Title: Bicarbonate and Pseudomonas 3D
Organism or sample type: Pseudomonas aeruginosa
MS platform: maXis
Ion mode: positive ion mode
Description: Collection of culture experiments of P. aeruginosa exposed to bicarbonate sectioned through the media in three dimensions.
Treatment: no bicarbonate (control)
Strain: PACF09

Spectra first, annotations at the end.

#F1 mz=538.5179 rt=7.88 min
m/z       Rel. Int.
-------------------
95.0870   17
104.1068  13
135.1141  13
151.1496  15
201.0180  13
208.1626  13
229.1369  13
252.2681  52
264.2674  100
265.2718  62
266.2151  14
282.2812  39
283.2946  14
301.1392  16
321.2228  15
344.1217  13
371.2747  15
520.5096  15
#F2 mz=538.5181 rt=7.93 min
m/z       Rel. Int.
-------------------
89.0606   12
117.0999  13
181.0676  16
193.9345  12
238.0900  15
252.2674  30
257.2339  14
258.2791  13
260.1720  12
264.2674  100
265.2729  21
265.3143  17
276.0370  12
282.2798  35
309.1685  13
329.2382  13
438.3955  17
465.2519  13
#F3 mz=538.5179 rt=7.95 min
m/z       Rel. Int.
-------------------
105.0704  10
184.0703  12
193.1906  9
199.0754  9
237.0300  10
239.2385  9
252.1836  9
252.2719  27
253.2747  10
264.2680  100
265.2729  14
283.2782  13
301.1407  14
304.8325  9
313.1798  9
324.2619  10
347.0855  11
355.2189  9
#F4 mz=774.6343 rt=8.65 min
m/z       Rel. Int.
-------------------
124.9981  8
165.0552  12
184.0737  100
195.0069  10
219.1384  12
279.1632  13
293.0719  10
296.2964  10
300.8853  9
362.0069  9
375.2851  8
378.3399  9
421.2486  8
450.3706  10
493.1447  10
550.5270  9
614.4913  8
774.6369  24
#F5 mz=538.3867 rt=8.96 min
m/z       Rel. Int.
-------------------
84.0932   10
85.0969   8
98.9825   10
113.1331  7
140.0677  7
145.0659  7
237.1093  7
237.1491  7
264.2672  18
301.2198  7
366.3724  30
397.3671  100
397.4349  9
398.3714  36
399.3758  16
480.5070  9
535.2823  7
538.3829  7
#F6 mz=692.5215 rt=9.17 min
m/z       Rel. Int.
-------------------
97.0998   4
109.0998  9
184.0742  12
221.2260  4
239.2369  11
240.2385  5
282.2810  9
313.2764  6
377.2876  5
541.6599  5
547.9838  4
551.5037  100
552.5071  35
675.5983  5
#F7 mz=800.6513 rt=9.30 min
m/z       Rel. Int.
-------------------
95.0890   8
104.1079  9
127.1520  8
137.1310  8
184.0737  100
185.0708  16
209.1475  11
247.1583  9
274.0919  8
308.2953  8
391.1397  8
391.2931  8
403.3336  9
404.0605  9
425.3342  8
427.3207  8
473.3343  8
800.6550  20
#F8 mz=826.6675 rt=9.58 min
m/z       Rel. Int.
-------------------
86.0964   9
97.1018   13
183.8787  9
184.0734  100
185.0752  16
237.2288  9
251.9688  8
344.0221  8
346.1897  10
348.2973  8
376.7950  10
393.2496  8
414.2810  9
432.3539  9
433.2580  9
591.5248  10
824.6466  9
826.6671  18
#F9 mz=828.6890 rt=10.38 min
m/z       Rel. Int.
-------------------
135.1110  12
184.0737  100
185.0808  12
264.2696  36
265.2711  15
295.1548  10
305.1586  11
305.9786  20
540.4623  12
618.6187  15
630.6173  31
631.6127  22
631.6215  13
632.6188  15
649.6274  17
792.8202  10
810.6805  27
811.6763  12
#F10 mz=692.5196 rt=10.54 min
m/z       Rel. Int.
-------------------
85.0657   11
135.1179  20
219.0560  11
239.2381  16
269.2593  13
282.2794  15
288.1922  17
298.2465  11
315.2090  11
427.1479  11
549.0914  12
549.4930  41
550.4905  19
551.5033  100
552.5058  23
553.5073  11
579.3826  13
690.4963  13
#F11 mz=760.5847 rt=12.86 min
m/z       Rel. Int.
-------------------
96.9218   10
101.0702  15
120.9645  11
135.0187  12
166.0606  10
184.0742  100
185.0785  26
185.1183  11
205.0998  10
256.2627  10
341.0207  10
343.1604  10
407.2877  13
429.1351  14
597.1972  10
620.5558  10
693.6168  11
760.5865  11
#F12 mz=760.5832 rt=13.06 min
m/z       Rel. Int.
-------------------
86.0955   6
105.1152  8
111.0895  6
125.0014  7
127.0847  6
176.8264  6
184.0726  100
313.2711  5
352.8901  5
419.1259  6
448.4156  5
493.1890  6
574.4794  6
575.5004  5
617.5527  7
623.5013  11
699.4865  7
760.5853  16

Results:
F1 (538.5179): Cer 18:1;O2/16:0, C34H67NO3, [M+H]+; ceramide by its class-specific fragments.
F2 (538.5181): Peaks explained: 438.3955 C27H52NO3+, 282.2798 C18H36NO+, 264.2674 C18H34N+, 252.2674 C17H34N+. Head-group and chain ions give ceramide: Cer 18:1;O2/16:0, C34H67NO3, [M+H]+.
F3 (538.5179): Lipid: Cer 18:1;O2/16:0 (C34H67NO3, [M+H]+).
F4 (774.6343): Main product ions: 184.0737 C5H15NO4P+, 165.0552 C9H9O3+. [M+H]+ of PC O-36:1, C44H88NO7P (rule-based lipid annotation).
F5 (538.3867): Peaks explained: 397.3671 C25H49O3+, 366.3724 C24H48NO+, 264.2672 C18H34N+. Fragments are those of a lysophosphatidylethanolamine. Mass fits LPE 22:0, C27H56NO7P, as [M+H]+.
F6 (692.5215): The ion is C37H75NO8P+. Likely class: Glycerophospholipids.
F7 (800.6513): [M+H]+ of PC O-38:2, C46H90NO7P (rule-based lipid annotation).
F8 (826.6675): Level 3: PC O-40:3 | C48H92NO7P | [M+H]+. Only the total of carbons and double bonds is known.
F9 (828.6890): Level 3: PC O-40:2 | C48H94NO7P | [M+H]+.
F10 (692.5196): Lipid: PE 32:0 (C37H74NO8P, [M+H]+).
F11 (760.5847): Level 3: PC 34:1 | C42H82NO8P | [M+H]+.
F12 (760.5832): Assigned ions: 617.5527 C40H73O4+, 184.0726 C5H15NO4P+. phosphatidylcholine; PC 34:1; C42H82NO8P; [M+H]+. Only the total of carbons and double bonds is known.
